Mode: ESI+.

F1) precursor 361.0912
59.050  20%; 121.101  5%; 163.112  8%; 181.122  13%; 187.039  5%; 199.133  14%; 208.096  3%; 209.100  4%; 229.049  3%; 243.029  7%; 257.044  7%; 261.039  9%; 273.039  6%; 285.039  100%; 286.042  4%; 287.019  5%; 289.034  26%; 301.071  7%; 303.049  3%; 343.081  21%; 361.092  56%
Ion C18H17O8+, likely [M+H]+ of C18H16O8; structure open. Energy setting: 27.5.
Annotated peaks: 59.050 = C3H7O+; 187.039 = C11H7O3+; 243.029 = C13H7O5+; 257.044 = C14H9O5+; 261.039 = C13H9O6+; 273.039 = C14H9O6+ (C4H8O2 lost); 285.039 = C15H9O6+ (C3H8O2 lost); 289.034 = C14H9O7+ (C4H8O lost); 301.071 = C16H13O6+ (C2H4O2 lost); 343.081 = C18H15O7+ (H2O lost); 361.092 = precursor

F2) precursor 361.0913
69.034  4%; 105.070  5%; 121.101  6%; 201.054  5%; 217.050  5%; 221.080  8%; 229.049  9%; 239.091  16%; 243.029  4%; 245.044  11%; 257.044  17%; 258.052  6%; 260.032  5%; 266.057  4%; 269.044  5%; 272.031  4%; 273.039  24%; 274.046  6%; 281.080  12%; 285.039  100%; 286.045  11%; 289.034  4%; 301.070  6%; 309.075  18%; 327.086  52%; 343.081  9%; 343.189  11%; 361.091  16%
Ion C18H17O8+, likely [M+H]+ of C18H16O8; structure open. Energy setting: 27.5.
Annotated peaks: 69.034 = C4H5O+; 105.070 = C8H9+; 201.054 = C12H9O3+; 217.050 = C12H9O4+; 221.080 = C12H13O4+; 229.049 = C13H9O4+; 243.029 = C13H7O5+; 245.044 = C13H9O5+; 257.044 = C14H9O5+; 269.044 = C15H9O5+ (C3H8O3 lost); 273.039 = C14H9O6+ (C4H8O2 lost); 281.080 = C17H13O4+ (CH4O4 lost); 285.039 = C15H9O6+ (C3H8O2 lost); 289.034 = C14H9O7+ (C4H8O lost); 301.070 = C16H13O6+ (C2H4O2 lost); 343.081 = C18H15O7+ (H2O lost); 361.091 = precursor
Structure candidates for C18H16O8 [M+H]+, most likely first: CC(C)(OO)C1Cc2c(c(O)cc3oc4cc(O)cc(O)c4c(=O)c23)O1 (in silico): 0.13; CC1(C)Oc2c(cc3c(=O)c4c(O)cc(O)cc4oc3c2O)C(O)C1O: 0.09; other: 0.78

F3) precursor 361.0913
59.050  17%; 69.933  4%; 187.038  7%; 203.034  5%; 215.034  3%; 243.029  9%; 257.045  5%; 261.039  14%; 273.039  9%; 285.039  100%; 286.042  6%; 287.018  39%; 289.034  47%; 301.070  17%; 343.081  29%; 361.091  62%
Ion formula C18H17O8+; adduct and structure open. Energy setting: 27.5.
Annotated peaks: 59.050 = C3H7O+; 187.038 = C11H7O3+; 203.034 = C11H7O4+; 243.029 = C13H7O5+; 257.045 = C14H9O5+; 261.039 = C13H9O6+; 273.039 = C14H9O6+ (C4H8O2 lost); 285.039 = C15H9O6+ (C3H8O2 lost); 289.034 = C14H9O7+ (C4H8O lost); 301.070 = C16H13O6+ (C2H4O2 lost); 343.081 = C18H15O7+ (H2O lost); 361.091 = precursor

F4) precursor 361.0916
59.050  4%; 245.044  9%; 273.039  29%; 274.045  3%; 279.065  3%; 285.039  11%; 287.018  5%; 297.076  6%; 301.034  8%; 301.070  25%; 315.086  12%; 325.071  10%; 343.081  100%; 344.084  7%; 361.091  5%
Ion C18H17O8+, likely [M+H]+ of C18H16O8; structure open. Energy setting: 27.5.
Annotated peaks: 59.050 = C3H7O+; 245.044 = C13H9O5+; 273.039 = C14H9O6+ (C4H8O2 lost); 285.039 = C15H9O6+ (C3H8O2 lost); 297.076 = C17H13O5+ (CH2O2 + H2O lost); 301.034 = C15H9O7+ (C3H8O lost); 301.070 = C16H13O6+ (C2H4O2 lost); 315.086 = C17H15O6+ (CH2O2 lost); 325.071 = C18H13O6+ (2 H2O lost); 343.081 = C18H15O7+ (H2O lost); 361.091 = precursor

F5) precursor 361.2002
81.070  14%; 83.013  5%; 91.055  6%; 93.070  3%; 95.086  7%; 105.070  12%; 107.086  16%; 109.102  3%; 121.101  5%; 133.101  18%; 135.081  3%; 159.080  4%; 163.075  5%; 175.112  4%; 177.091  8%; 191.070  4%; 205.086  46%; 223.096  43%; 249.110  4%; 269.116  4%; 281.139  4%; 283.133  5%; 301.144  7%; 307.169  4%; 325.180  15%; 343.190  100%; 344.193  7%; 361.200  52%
Ion formula C21H29O5+; adduct and structure open. Energy setting: 27.5.
Annotated peaks: 81.070 = C6H9+; 83.013 = C4H3O2+; 91.055 = C7H7+; 95.086 = C7H11+; 105.070 = C8H9+; 107.086 = C8H11+; 121.101 = C9H13+; 133.101 = C10H13+; 163.075 = C10H11O2+; 175.112 = C12H15O+; 177.091 = C11H13O2+; 205.086 = C12H13O3+; 223.096 = C12H15O4+; 281.139 = C15H21O5+ (C6H8 lost); 283.133 = C18H19O3+ (C3H10O2 lost); 301.144 = C18H21O4+ (C3H8O lost); 307.169 = C21H23O2+ (3 H2O lost); 325.180 = C21H25O3+ (2 H2O lost); 343.190 = C21H27O4+ (H2O lost); 361.200 = precursor

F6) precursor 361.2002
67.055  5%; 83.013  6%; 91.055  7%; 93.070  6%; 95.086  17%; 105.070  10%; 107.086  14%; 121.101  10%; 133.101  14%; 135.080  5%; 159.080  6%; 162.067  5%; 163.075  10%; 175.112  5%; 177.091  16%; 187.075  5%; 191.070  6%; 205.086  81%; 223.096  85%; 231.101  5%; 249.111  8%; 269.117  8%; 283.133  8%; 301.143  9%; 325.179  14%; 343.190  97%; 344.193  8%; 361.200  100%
Ion formula C21H29O5+; adduct and structure open. Energy setting: 27.5.
Annotated peaks: 67.055 = C5H7+; 83.013 = C4H3O2+; 91.055 = C7H7+; 93.070 = C7H9+; 95.086 = C7H11+; 105.070 = C8H9+; 107.086 = C8H11+; 121.101 = C9H13+; 133.101 = C10H13+; 135.080 = C9H11O+; 159.080 = C11H11O+; 163.075 = C10H11O2+; 175.112 = C12H15O+; 177.091 = C11H13O2+; 187.075 = C12H11O2+; 191.070 = C11H11O3+; 205.086 = C12H13O3+; 223.096 = C12H15O4+; 231.101 = C14H15O3+; 283.133 = C18H19O3+ (C3H10O2 lost); 301.143 = C18H21O4+ (C3H8O lost); 325.179 = C21H25O3+ (2 H2O lost); 343.190 = C21H27O4+ (H2O lost); 361.200 = precursor

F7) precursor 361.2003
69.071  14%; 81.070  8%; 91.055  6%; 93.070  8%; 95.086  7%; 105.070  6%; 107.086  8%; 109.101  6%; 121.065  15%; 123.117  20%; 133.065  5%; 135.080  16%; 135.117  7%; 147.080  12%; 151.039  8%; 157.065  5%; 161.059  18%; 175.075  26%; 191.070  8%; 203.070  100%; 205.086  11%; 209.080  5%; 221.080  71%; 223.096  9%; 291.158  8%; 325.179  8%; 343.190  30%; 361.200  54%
Ion formula C21H29O5+; adduct and structure open. Energy setting: 27.5.
Annotated peaks: 69.071 = C5H9+; 81.070 = C6H9+; 91.055 = C7H7+; 93.070 = C7H9+; 95.086 = C7H11+; 105.070 = C8H9+; 107.086 = C8H11+; 109.101 = C8H13+; 121.065 = C8H9O+; 123.117 = C9H15+; 133.065 = C9H9O+; 135.080 = C9H11O+; 135.117 = C10H15+; 147.080 = C10H11O+; 151.039 = C8H7O3+; 157.065 = C11H9O+; 161.059 = C10H9O2+; 175.075 = C11H11O2+; 191.070 = C11H11O3+; 203.070 = C12H11O3+; 205.086 = C12H13O3+; 209.080 = C11H13O4+; 221.080 = C12H13O4+; 223.096 = C12H15O4+; 325.179 = C21H25O3+ (2 H2O lost); 343.190 = C21H27O4+ (H2O lost); 361.200 = precursor

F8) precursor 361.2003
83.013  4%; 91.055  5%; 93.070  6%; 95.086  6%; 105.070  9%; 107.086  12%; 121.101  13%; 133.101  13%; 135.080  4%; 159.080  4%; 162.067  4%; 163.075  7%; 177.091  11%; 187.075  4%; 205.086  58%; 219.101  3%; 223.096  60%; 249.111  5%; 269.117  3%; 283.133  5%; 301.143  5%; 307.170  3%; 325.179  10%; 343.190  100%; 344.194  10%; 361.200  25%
Ion formula C21H29O5+; adduct and structure open. Energy setting: 27.5.
Annotated peaks: 83.013 = C4H3O2+; 91.055 = C7H7+; 93.070 = C7H9+; 95.086 = C7H11+; 105.070 = C8H9+; 107.086 = C8H11+; 121.101 = C9H13+; 133.101 = C10H13+; 159.080 = C11H11O+; 163.075 = C10H11O2+; 177.091 = C11H13O2+; 205.086 = C12H13O3+; 223.096 = C12H15O4+; 283.133 = C18H19O3+ (C3H10O2 lost); 301.143 = C18H21O4+ (C3H8O lost); 325.179 = C21H25O3+ (2 H2O lost); 343.190 = C21H27O4+ (H2O lost); 361.200 = precursor

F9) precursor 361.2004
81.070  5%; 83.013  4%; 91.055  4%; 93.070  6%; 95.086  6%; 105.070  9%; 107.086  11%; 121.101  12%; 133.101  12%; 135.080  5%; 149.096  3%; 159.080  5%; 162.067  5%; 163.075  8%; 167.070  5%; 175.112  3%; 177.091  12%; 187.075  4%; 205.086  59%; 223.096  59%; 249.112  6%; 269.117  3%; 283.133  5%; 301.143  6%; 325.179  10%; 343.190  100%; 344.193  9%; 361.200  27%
Ion formula C21H29O5+; adduct and structure open. Energy setting: 27.5.
Annotated peaks: 81.070 = C6H9+; 83.013 = C4H3O2+; 91.055 = C7H7+; 93.070 = C7H9+; 95.086 = C7H11+; 105.070 = C8H9+; 107.086 = C8H11+; 121.101 = C9H13+; 133.101 = C10H13+; 135.080 = C9H11O+; 159.080 = C11H11O+; 163.075 = C10H11O2+; 167.070 = C9H11O3+; 177.091 = C11H13O2+; 205.086 = C12H13O3+; 223.096 = C12H15O4+; 249.112 = C14H17O4+; 283.133 = C18H19O3+ (C3H10O2 lost); 301.143 = C18H21O4+ (C3H8O lost); 325.179 = C21H25O3+ (2 H2O lost); 343.190 = C21H27O4+ (H2O lost); 361.200 = precursor

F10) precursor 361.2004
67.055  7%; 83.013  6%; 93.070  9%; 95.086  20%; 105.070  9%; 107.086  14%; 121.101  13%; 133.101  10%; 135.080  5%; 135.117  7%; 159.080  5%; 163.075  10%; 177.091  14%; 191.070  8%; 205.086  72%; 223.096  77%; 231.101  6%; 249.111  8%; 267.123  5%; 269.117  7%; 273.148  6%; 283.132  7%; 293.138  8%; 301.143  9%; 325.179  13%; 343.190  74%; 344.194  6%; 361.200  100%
Ion formula C21H29O5+; adduct and structure open. Energy setting: 27.5.
Annotated peaks: 67.055 = C5H7+; 83.013 = C4H3O2+; 93.070 = C7H9+; 95.086 = C7H11+; 105.070 = C8H9+; 107.086 = C8H11+; 121.101 = C9H13+; 133.101 = C10H13+; 135.080 = C9H11O+; 135.117 = C10H15+; 159.080 = C11H11O+; 163.075 = C10H11O2+; 177.091 = C11H13O2+; 191.070 = C11H11O3+; 205.086 = C12H13O3+; 223.096 = C12H15O4+; 231.101 = C14H15O3+; 249.111 = C14H17O4+; 267.123 = C14H19O5+ (C7H10 lost); 273.148 = C17H21O3+ (C4H8O2 lost); 283.132 = C18H19O3+ (C3H10O2 lost); 293.138 = C16H21O5+ (C5H8 lost); 301.143 = C18H21O4+ (C3H8O lost); 325.179 = C21H25O3+ (2 H2O lost); 343.190 = C21H27O4+ (H2O lost); 361.200 = precursor

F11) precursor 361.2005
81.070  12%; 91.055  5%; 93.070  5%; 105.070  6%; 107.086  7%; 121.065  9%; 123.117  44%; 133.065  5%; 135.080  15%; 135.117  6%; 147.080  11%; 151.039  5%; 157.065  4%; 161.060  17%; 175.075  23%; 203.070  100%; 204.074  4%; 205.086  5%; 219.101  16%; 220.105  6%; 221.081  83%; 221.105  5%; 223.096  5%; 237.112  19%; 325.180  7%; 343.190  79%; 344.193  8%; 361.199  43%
Ion formula C21H29O5+; adduct and structure open. Energy setting: 27.5.
Annotated peaks: 81.070 = C6H9+; 91.055 = C7H7+; 93.070 = C7H9+; 105.070 = C8H9+; 107.086 = C8H11+; 121.065 = C8H9O+; 123.117 = C9H15+; 133.065 = C9H9O+; 135.080 = C9H11O+; 135.117 = C10H15+; 147.080 = C10H11O+; 151.039 = C8H7O3+; 157.065 = C11H9O+; 161.060 = C10H9O2+; 175.075 = C11H11O2+; 203.070 = C12H11O3+; 205.086 = C12H13O3+; 219.101 = C13H15O3+; 221.081 = C12H13O4+; 237.112 = C13H17O4+; 325.180 = C21H25O3+ (2 H2O lost); 343.190 = C21H27O4+ (H2O lost); 361.199 = precursor

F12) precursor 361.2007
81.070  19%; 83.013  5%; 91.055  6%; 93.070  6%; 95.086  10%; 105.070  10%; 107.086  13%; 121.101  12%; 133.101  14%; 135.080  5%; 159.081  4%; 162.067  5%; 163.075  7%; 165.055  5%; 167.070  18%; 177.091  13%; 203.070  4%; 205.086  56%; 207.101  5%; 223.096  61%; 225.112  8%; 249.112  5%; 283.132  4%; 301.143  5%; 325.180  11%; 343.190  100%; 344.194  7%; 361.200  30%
Ion formula C21H29O5+; adduct and structure open. Energy setting: 27.5.
Annotated peaks: 81.070 = C6H9+; 83.013 = C4H3O2+; 91.055 = C7H7+; 93.070 = C7H9+; 95.086 = C7H11+; 105.070 = C8H9+; 107.086 = C8H11+; 121.101 = C9H13+; 133.101 = C10H13+; 135.080 = C9H11O+; 159.081 = C11H11O+; 163.075 = C10H11O2+; 165.055 = C9H9O3+; 167.070 = C9H11O3+; 177.091 = C11H13O2+; 203.070 = C12H11O3+; 205.086 = C12H13O3+; 207.101 = C12H15O3+; 223.096 = C12H15O4+; 225.112 = C12H17O4+; 249.112 = C14H17O4+; 301.143 = C18H21O4+ (C3H8O lost); 325.180 = C21H25O3+ (2 H2O lost); 343.190 = C21H27O4+ (H2O lost); 361.200 = precursor

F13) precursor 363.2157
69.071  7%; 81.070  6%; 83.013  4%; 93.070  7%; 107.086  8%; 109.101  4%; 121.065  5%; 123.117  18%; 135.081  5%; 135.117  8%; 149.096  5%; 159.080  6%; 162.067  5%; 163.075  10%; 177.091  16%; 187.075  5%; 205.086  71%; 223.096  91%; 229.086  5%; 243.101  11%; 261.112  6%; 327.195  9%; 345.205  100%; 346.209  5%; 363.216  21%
Ion C21H31O5+, likely [M+H]+ of C21H30O5; structure open. Energy setting: 27.5.
Annotated peaks: 69.071 = C5H9+; 81.070 = C6H9+; 83.013 = C4H3O2+; 93.070 = C7H9+; 107.086 = C8H11+; 121.065 = C8H9O+; 123.117 = C9H15+; 135.081 = C9H11O+; 135.117 = C10H15+; 149.096 = C10H13O+; 159.080 = C11H11O+; 163.075 = C10H11O2+; 177.091 = C11H13O2+; 187.075 = C12H11O2+; 205.086 = C12H13O3+; 223.096 = C12H15O4+; 261.112 = C15H17O4+; 327.195 = C21H27O3+ (2 H2O lost); 345.205 = C21H29O4+ (H2O lost); 363.216 = precursor
Structure candidates for C21H30O5 [M+H]+, most likely first: Petiolin J, CC(C)=CCCC1(C)Oc2c(c(O)c(C)c(O)c2C(=O)C(C)C)CC1O: 0.29; Empetrikarinol B, CCC(C)C(=O)c1c(O)cc(O)c2c1OC(C)(CCC=C(C)C)C(O)C2: 0.03; other: 0.68

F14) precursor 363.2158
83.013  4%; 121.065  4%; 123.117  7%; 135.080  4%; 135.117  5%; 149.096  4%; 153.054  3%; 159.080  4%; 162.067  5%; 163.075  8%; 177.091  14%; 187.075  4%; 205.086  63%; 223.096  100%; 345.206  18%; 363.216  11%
Ion formula C21H31O5+; adduct and structure open. Energy setting: 27.5.
Annotated peaks: 121.065 = C8H9O+; 123.117 = C9H15+; 135.080 = C9H11O+; 135.117 = C10H15+; 159.080 = C11H11O+; 163.075 = C10H11O2+; 177.091 = C11H13O2+; 187.075 = C12H11O2+; 205.086 = C12H13O3+; 223.096 = C12H15O4+; 345.206 = C21H29O4+ (H2O lost); 363.216 = precursor

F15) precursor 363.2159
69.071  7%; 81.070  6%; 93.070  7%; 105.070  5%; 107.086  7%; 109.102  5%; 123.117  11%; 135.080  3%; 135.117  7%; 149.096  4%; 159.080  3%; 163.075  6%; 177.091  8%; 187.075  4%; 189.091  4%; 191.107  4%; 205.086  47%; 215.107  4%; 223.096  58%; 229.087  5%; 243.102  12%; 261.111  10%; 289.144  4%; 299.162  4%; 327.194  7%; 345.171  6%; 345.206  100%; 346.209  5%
Ion C21H31O5+, likely [M+H]+ of C21H30O5; structure open. Energy setting: 27.5.
Annotated peaks: 69.071 = C5H9+; 81.070 = C6H9+; 93.070 = C7H9+; 105.070 = C8H9+; 107.086 = C8H11+; 109.102 = C8H13+; 123.117 = C9H15+; 135.117 = C10H15+; 149.096 = C10H13O+; 163.075 = C10H11O2+; 177.091 = C11H13O2+; 191.107 = C12H15O2+; 205.086 = C12H13O3+; 215.107 = C14H15O2+; 223.096 = C12H15O4+; 261.111 = C15H17O4+; 345.206 = C21H29O4+ (H2O lost)
Structure candidates for C21H30O5 [M+H]+, most likely first: Petiolin J, CC(C)=CCCC1(C)Oc2c(c(O)c(C)c(O)c2C(=O)C(C)C)CC1O: 0.29; Empetrikarinol B, CCC(C)C(=O)c1c(O)cc(O)c2c1OC(C)(CCC=C(C)C)C(O)C2: 0.03; other: 0.68

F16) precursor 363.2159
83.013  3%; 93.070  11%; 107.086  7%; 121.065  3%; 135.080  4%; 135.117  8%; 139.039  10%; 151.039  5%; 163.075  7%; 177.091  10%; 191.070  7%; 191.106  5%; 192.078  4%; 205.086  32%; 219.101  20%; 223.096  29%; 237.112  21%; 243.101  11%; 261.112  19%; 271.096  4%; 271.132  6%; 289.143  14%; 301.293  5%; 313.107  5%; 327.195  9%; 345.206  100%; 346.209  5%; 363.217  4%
Ion C21H31O5+, likely [M+H]+ of C21H30O5; structure open. Energy setting: 27.5.
Annotated peaks: 93.070 = C7H9+; 107.086 = C8H11+; 135.080 = C9H11O+; 135.117 = C10H15+; 139.039 = C7H7O3+; 151.039 = C8H7O3+; 163.075 = C10H11O2+; 177.091 = C11H13O2+; 191.070 = C11H11O3+; 191.106 = C12H15O2+; 205.086 = C12H13O3+; 219.101 = C13H15O3+; 223.096 = C12H15O4+; 237.112 = C13H17O4+; 261.112 = C15H17O4+; 289.143 = C17H21O4+ (C4H10O lost); 327.195 = C21H27O3+ (2 H2O lost); 345.206 = C21H29O4+ (H2O lost); 363.217 = precursor

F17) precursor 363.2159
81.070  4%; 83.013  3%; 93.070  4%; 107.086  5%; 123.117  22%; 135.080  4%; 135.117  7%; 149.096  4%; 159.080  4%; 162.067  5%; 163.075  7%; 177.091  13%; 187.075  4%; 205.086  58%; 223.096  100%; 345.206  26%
Ion formula C21H31O5+; adduct and structure open. Energy setting: 27.5.
Annotated peaks: 93.070 = C7H9+; 107.086 = C8H11+; 123.117 = C9H15+; 135.080 = C9H11O+; 135.117 = C10H15+; 149.096 = C10H13O+; 163.075 = C10H11O2+; 177.091 = C11H13O2+; 205.086 = C12H13O3+; 223.096 = C12H15O4+; 345.206 = C21H29O4+ (H2O lost)

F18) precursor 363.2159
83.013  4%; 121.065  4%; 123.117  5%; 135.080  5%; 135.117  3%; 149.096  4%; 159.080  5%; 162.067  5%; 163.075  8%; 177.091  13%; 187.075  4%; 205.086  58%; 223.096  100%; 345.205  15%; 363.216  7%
Ion formula C21H31O5+; adduct and structure open. Energy setting: 27.5.
Annotated peaks: 123.117 = C9H15+; 135.080 = C9H11O+; 149.096 = C10H13O+; 159.080 = C11H11O+; 163.075 = C10H11O2+; 177.091 = C11H13O2+; 187.075 = C12H11O2+; 205.086 = C12H13O3+; 223.096 = C12H15O4+; 345.205 = C21H29O4+ (H2O lost); 363.216 = precursor

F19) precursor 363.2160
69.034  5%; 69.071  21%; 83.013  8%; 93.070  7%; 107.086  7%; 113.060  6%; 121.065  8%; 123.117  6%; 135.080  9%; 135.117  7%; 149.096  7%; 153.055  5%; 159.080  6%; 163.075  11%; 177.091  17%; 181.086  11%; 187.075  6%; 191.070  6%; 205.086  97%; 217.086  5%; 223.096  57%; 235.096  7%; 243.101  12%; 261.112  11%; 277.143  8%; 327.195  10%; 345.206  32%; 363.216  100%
Ion formula C21H31O5+; adduct and structure open. Energy setting: 27.5.
Annotated peaks: 69.034 = C4H5O+; 69.071 = C5H9+; 83.013 = C4H3O2+; 93.070 = C7H9+; 107.086 = C8H11+; 113.060 = C6H9O2+; 121.065 = C8H9O+; 123.117 = C9H15+; 135.080 = C9H11O+; 135.117 = C10H15+; 149.096 = C10H13O+; 153.055 = C8H9O3+; 159.080 = C11H11O+; 163.075 = C10H11O2+; 177.091 = C11H13O2+; 181.086 = C10H13O3+; 187.075 = C12H11O2+; 191.070 = C11H11O3+; 205.086 = C12H13O3+; 217.086 = C13H13O3+; 223.096 = C12H15O4+; 235.096 = C13H15O4+; 261.112 = C15H17O4+; 277.143 = C16H21O4+ (C5H10O lost); 327.195 = C21H27O3+ (2 H2O lost); 345.206 = C21H29O4+ (H2O lost); 363.216 = precursor

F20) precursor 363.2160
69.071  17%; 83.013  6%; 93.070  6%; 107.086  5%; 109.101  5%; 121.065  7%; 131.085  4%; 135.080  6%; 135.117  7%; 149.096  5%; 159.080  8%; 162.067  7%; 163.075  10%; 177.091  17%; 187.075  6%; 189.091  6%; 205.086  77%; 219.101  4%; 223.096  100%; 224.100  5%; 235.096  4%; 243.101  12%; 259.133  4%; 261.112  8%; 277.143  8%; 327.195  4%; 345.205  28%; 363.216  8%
Ion formula C21H31O5+; adduct and structure open. Energy setting: 27.5.
Annotated peaks: 69.071 = C5H9+; 83.013 = C4H3O2+; 93.070 = C7H9+; 107.086 = C8H11+; 109.101 = C8H13+; 121.065 = C8H9O+; 135.080 = C9H11O+; 135.117 = C10H15+; 149.096 = C10H13O+; 159.080 = C11H11O+; 163.075 = C10H11O2+; 177.091 = C11H13O2+; 187.075 = C12H11O2+; 189.091 = C12H13O2+; 205.086 = C12H13O3+; 223.096 = C12H15O4+; 235.096 = C13H15O4+; 259.133 = C16H19O3+; 261.112 = C15H17O4+; 277.143 = C16H21O4+ (C5H10O lost); 345.205 = C21H29O4+ (H2O lost); 363.216 = precursor

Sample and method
Organism listed for the study: Hypericum longistylum
MS platform: Q Exactive
Dataset: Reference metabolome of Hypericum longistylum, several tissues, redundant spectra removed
